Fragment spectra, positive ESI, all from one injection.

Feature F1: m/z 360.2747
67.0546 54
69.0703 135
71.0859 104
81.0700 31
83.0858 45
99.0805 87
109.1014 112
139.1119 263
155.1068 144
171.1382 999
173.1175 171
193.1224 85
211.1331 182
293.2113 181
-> C19H38NO5+; most likely C19H34O5 as [M+NH4]+. No structure assigned. Likely class: Fatty Acyls. Confidence 0.97. Eluted at 657 s.
Assigned peaks: 293.2113: C18H29O3+ loss of CH9NO2; 193.1224: C12H17O2+; 173.1175: C9H17O3+; 171.1382: C10H19O2+; 155.1068: C9H15O2+; 139.1119: C9H15O+; 109.1014: C8H13+; 99.0805: C6H11O+; 83.0858: C6H11+; 71.0859: C5H11+; 69.0703: C5H9+; 67.0546: C5H7+

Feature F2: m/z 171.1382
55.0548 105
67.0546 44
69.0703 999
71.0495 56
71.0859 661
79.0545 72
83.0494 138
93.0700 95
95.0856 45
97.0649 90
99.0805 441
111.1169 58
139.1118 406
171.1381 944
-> Ion formula C10H19O2+; adduct and structure open. Confidence 1.00. May be an in-source fragment of F1. Eluted at 657 s.
Assigned peaks: 171.1381: C10H19O2+ (precursor); 139.1118: C9H15O+ loss of CH4O; 111.1169: C8H15+ loss of C2H4O2; 99.0805: C6H11O+ loss of C4H8O; 97.0649: C6H9O+ loss of C4H10O; 95.0856: C7H11+ loss of C3H8O2; 93.0700: C7H9+ loss of C3H10O2; 83.0494: C5H7O+ loss of C5H12O; 79.0545: C6H7+ loss of C4H12O2; 71.0859: C5H11+; 71.0495: C4H7O+; 69.0703: C5H9+; 67.0546: C5H7+; 55.0548: C4H7+

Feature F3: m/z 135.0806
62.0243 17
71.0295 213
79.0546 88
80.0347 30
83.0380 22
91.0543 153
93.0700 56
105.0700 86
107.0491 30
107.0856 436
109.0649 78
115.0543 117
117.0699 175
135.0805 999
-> Ion formula C9H11O+; adduct and structure open. Confidence 1.00. Eluted at 666 s.
Assigned peaks: 135.0805: C9H11O+ (precursor); 117.0699: C9H9+ loss of H2O; 109.0649: C7H9O+ loss of C2H2; 107.0856: C8H11+ loss of CO; 107.0491: C7H7O+ loss of C2H4; 105.0700: C8H9+ loss of CH2O; 93.0700: C7H9+ loss of C2H2O; 91.0543: C7H7+ loss of C2H4O; 79.0546: C6H7+ loss of C3H4O

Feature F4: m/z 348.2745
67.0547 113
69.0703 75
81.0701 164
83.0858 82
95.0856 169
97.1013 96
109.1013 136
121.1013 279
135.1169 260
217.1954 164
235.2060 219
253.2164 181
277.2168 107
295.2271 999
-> C18H38NO5+; most likely C18H34O5 as [M+NH4]+. No structure assigned. Confidence 0.99. Eluted at 667 s.
Assigned peaks: 295.2271: C18H31O3+ loss of 2 H2O + NH3; 277.2168: C18H29O2+ loss of H9NO3; 253.2164: C16H29O2+ loss of C2H9NO3; 235.2060: C16H27O+; 217.1954: C16H25+; 135.1169: C10H15+; 121.1013: C9H13+; 109.1013: C8H13+; 97.1013: C7H13+; 95.0856: C7H11+; 83.0858: C6H11+; 81.0701: C6H9+; 69.0703: C5H9+; 67.0547: C5H7+

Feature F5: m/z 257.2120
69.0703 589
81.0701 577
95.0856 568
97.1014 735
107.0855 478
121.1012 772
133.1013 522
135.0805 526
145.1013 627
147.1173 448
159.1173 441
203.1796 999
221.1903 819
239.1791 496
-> Ion formula C15H29O3+; adduct and structure open. Confidence 1.00. Eluted at 667 s.
Assigned peaks: 221.1903: C15H25O+ loss of 2 H2O; 203.1796: C15H23+ loss of 3 H2O; 159.1173: C12H15+ loss of C3H14O3; 135.0805: C9H11O+; 133.1013: C10H13+; 121.1012: C9H13+; 107.0855: C8H11+; 97.1014: C7H13+; 95.0856: C7H11+; 81.0701: C6H9+; 69.0703: C5H9+

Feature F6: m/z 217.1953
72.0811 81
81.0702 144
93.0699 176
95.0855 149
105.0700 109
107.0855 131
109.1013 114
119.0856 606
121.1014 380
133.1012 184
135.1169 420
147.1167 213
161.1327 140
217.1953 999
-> Ion formula C16H25+; adduct and structure open. Confidence 1.00. May be an in-source fragment of F4. Eluted at 667 s.
Assigned peaks: 217.1953: C16H25+ (precursor); 161.1327: C12H17+ loss of C4H8; 147.1167: C11H15+ loss of C5H10; 135.1169: C10H15+ loss of C6H10; 133.1012: C10H13+ loss of C6H12; 121.1014: C9H13+ loss of C7H12; 119.0856: C9H11+ loss of C7H14; 109.1013: C8H13+; 107.0855: C8H11+; 105.0700: C8H9+; 95.0855: C7H11+; 93.0699: C7H9+; 81.0702: C6H9+

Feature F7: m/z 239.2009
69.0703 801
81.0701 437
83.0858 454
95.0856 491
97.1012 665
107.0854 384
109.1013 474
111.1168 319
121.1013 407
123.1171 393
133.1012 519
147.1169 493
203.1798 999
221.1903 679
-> Ion formula C15H27O2+; adduct and structure open. Confidence 1.00. Eluted at 672 s.
Assigned peaks: 221.1903: C15H25O+ loss of H2O; 203.1798: C15H23+ loss of 2 H2O; 123.1171: C9H15+; 121.1013: C9H13+; 111.1168: C8H15+; 109.1013: C8H13+; 107.0854: C8H11+; 97.1012: C7H13+; 95.0856: C7H11+; 83.0858: C6H11+; 81.0701: C6H9+; 69.0703: C5H9+

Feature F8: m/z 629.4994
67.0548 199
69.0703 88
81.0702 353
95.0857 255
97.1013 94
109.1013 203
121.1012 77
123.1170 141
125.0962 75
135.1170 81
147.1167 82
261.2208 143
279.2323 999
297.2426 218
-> Ion formula C36H69O8+; adduct and structure open. Confidence 0.99. Eluted at 674 s.
Assigned peaks: 297.2426: C18H33O3+; 279.2323: C18H31O2+; 261.2208: C18H29O+; 147.1167: C11H15+; 135.1170: C10H15+; 125.0962: C8H13O+; 123.1170: C9H15+; 121.1012: C9H13+; 109.1013: C8H13+; 97.1013: C7H13+; 95.0857: C7H11+; 81.0702: C6H9+; 69.0703: C5H9+; 67.0548: C5H7+

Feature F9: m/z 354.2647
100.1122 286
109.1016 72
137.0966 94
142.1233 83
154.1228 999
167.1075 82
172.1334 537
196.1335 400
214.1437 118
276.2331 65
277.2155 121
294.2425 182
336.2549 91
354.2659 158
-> Ion formula C20H36NO4+; adduct and structure open. Confidence 0.98. Eluted at 675 s.
Assigned peaks: 354.2659: C20H36NO4+ (precursor); 336.2549: C20H34NO3+ loss of H2O; 294.2425: C18H32NO2+ loss of C2H4O2; 277.2155: C18H29O2+ loss of C2H7NO2; 276.2331: C18H30NO+ loss of C2H6O3; 214.1437: C11H20NO3+; 196.1335: C11H18NO2+; 172.1334: C9H18NO2+; 167.1075: C10H15O2+; 154.1228: C9H16NO+; 142.1233: C8H16NO+; 137.0966: C9H13O+; 109.1016: C8H13+; 100.1122: C6H14N+

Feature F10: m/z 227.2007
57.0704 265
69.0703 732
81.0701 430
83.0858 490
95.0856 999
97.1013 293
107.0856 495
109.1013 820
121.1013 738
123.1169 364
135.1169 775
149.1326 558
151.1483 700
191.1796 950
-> [M+H]+ of FA 14:1, C14H26O2; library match, given at the level the spectrum supports. Compound class: fatty acid. Eluted at 675 s.
Assigned peaks: 191.1796: C14H23+ loss of 2 H2O; 149.1326: C11H17+ loss of C3H10O2; 123.1169: C9H15+; 121.1013: C9H13+; 109.1013: C8H13+; 107.0856: C8H11+; 97.1013: C7H13+; 95.0856: C7H11+; 83.0858: C6H11+; 81.0701: C6H9+; 69.0703: C5H9+; 57.0704: C4H9+

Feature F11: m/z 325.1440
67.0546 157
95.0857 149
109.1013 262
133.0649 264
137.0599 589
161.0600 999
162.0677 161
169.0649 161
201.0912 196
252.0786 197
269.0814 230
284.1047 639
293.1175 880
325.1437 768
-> Ion formula C20H21O4+; adduct and structure open. Confidence 1.00. Eluted at 679 s.
Assigned peaks: 325.1437: C20H21O4+ (precursor); 293.1175: C19H17O3+ loss of CH4O; 284.1047: C17H16O4+•; 269.0814: C16H13O4+ loss of C4H8; 252.0786: C16H12O3+•; 201.0912: C13H13O2+; 169.0649: C12H9O+; 162.0677: C10H10O2+•; 161.0600: C10H9O2+; 137.0599: C8H9O2+; 133.0649: C9H9O+; 109.1013: C8H13+; 95.0857: C7H11+; 67.0546: C5H7+

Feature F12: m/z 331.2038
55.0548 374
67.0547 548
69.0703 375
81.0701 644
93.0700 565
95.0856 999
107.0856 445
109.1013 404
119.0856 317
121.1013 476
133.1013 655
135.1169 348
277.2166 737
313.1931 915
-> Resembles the [M+H-H2O]+ spectrum of FA 18:1;O2 (m/z 297.2424); the precursor differs by +Cl -H. That gives C18H32ClO3+. Treat the relationship as a lead only. Eluted at 683 s.
Assigned peaks: 313.1931: C18H30ClO2+ loss of H2O; 135.1169: C10H15+; 133.1013: C10H13+; 121.1013: C9H13+; 119.0856: C9H11+; 109.1013: C8H13+; 107.0856: C8H11+; 95.0856: C7H11+; 93.0700: C7H9+; 81.0701: C6H9+; 69.0703: C5H9+; 67.0547: C5H7+; 55.0548: C4H7+

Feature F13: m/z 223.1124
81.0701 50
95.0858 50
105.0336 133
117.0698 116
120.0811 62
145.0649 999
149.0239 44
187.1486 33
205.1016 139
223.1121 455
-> C16H15O+; most likely C16H14O as [M+H]+. No structure assigned. Confidence 0.93. Eluted at 688 s.
Structure candidates for C16H14O [M+H]+, most likely first: 4-phenyl-3,4-dihydro-2H-naphthalen-1-one, O=C1CCC(c2ccccc2)c2ccccc21 (0.09); Dypnone, CC(=CC(=O)c1ccccc1)c1ccccc1 (0.07); other (0.84)
Assigned peaks: 223.1121: C16H15O+ (precursor); 205.1016: C16H13+ loss of H2O; 145.0649: C10H9O+ loss of C6H6; 117.0698: C9H9+; 105.0336: C7H5O+; 81.0701: C6H9+

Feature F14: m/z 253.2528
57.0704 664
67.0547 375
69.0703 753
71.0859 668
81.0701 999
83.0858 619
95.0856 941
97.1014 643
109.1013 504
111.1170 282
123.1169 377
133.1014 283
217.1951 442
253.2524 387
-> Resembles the [M+H]+ spectrum of FA 18:1 (m/z 283.2632); the precursor differs by -CH2O. So [M+H]+ of C17H32O. The link is tentative. Eluted at 690 s.
Assigned peaks: 253.2524: C17H33O+ (precursor); 123.1169: C9H15+; 111.1170: C8H15+; 109.1013: C8H13+; 97.1014: C7H13+; 95.0856: C7H11+; 83.0858: C6H11+; 81.0701: C6H9+; 71.0859: C5H11+; 69.0703: C5H9+; 67.0547: C5H7+; 57.0704: C4H9+

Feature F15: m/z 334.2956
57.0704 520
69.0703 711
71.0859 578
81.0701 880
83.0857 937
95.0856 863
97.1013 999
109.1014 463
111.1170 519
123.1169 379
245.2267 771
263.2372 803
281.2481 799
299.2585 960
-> Level 3: C18H36O4 | [M+NH4]+ | 9,10-Dihydroxystearic acid or isomer | CCCCCCCCC(O)C(O)CCCCCCCC(=O)O Chain, branch and double-bond positions are not determined. Belongs to Fatty Acyls. Eluted at 690 s.
Assigned peaks: 299.2585: C18H35O3+ loss of H2O + NH3; 281.2481: C18H33O2+ loss of 2 H2O + NH3; 263.2372: C18H31O+ loss of H9NO3; 245.2267: C18H29+ loss of H11NO4; 109.1014: C8H13+; 97.1013: C7H13+; 95.0856: C7H11+; 83.0857: C6H11+; 81.0701: C6H9+; 71.0859: C5H11+; 69.0703: C5H9+; 57.0704: C4H9+

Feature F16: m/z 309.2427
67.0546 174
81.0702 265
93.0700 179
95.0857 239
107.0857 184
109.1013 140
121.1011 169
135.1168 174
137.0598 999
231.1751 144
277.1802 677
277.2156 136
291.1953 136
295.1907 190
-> Ion formula C19H33O3+; adduct and structure open. Confidence 1.00. Eluted at 691 s.
Assigned peaks: 277.2156: C18H29O2+ loss of CH4O; 231.1751: C16H23O+ loss of C3H10O2; 137.0598: C8H9O2+; 135.1168: C10H15+; 121.1011: C9H13+; 109.1013: C8H13+; 107.0857: C8H11+; 95.0857: C7H11+; 93.0700: C7H9+; 81.0702: C6H9+; 67.0546: C5H7+

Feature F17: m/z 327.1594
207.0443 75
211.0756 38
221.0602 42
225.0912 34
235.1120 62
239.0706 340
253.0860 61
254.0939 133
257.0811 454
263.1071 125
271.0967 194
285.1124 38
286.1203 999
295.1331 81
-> Ion formula C20H23O4+; adduct and structure open. Confidence 1.00. Eluted at 696 s.
Assigned peaks: 295.1331: C19H19O3+ loss of CH4O; 286.1203: C17H18O4+•; 271.0967: C16H15O4+ loss of C4H8; 263.1071: C18H15O2+ loss of C2H8O2; 257.0811: C15H13O4+ loss of C5H10; 254.0939: C16H14O3+•; 253.0860: C16H13O3+ loss of C4H10O; 239.0706: C15H11O3+ loss of C5H12O; 235.1120: C17H15O+ loss of C3H8O3

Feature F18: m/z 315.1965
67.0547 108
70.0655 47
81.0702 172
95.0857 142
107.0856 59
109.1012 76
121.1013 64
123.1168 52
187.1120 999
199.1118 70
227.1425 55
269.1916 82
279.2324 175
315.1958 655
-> C20H27O3+; most likely C20H26O3 as [M+H]+. No structure assigned. Likely class: Prenol lipids. Confidence 0.91. Eluted at 697 s.
Structure candidates for C20H26O3 [M+H]+, most likely first: CC(C)c1ccc2c(c1)C(=O)CC1C(C)(C(=O)O)CCCC21C (0.19); CC(C)c1ccc2c(c1)C(=O)CC1C(C)(OC=O)CCCC21C (0.11); CC(C)c1ccc2c(c1)CC(=O)C1C(C)(C(=O)O)CCCC21C (0.04); CC(C)c1ccc2c(c1)C(=O)CC1(C)C(C(=O)O)CCCC21C (0.03); other (0.63)
Assigned peaks: 315.1958: C20H27O3+ (precursor); 227.1425: C16H19O+ loss of C4H8O2; 199.1118: C14H15O+; 187.1120: C13H15O+; 123.1168: C9H15+; 121.1013: C9H13+; 109.1012: C8H13+; 107.0856: C8H11+; 95.0857: C7H11+; 81.0702: C6H9+; 67.0547: C5H7+

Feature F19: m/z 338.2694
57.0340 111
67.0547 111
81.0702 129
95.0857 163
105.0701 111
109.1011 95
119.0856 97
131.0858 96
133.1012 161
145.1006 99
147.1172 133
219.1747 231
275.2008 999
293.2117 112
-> Ion formula C20H36NO3+; adduct and structure open. Confidence 0.99. Eluted at 700 s.
Assigned peaks: 293.2117: C18H29O3+ loss of C2H7N; 275.2008: C18H27O2+ loss of C2H9NO; 219.1747: C15H23O+; 147.1172: C11H15+; 145.1006: C11H13+; 133.1012: C10H13+; 131.0858: C10H11+; 119.0856: C9H11+; 109.1011: C8H13+; 105.0701: C8H9+; 95.0857: C7H11+; 81.0702: C6H9+; 67.0547: C5H7+; 57.0340: C3H5O+

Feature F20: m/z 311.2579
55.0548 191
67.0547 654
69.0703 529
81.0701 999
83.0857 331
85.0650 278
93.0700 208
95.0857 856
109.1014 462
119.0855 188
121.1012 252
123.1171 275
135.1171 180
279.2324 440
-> Ion formula C19H35O3+; adduct and structure open. Confidence 0.99. Eluted at 704 s.
Assigned peaks: 279.2324: C18H31O2+ loss of CH4O; 135.1171: C10H15+; 123.1171: C9H15+; 121.1012: C9H13+; 119.0855: C9H11+; 109.1014: C8H13+; 95.0857: C7H11+; 93.0700: C7H9+; 85.0650: C5H9O+; 83.0857: C6H11+; 81.0701: C6H9+; 69.0703: C5H9+; 67.0547: C5H7+; 55.0548: C4H7+

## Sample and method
Sample origin: Bacteroides thetaiotaomicron
Instrument: Q Exactive
Preparation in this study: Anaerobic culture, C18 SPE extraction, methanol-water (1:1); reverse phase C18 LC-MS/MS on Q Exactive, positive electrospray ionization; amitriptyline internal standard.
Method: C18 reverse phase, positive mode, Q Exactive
Medium: PSB
Strain: VPI-5482
Time: 72 h
Treatment: Pickles extract
Extract: C18 SPE, methanol-water (1:1)
Title: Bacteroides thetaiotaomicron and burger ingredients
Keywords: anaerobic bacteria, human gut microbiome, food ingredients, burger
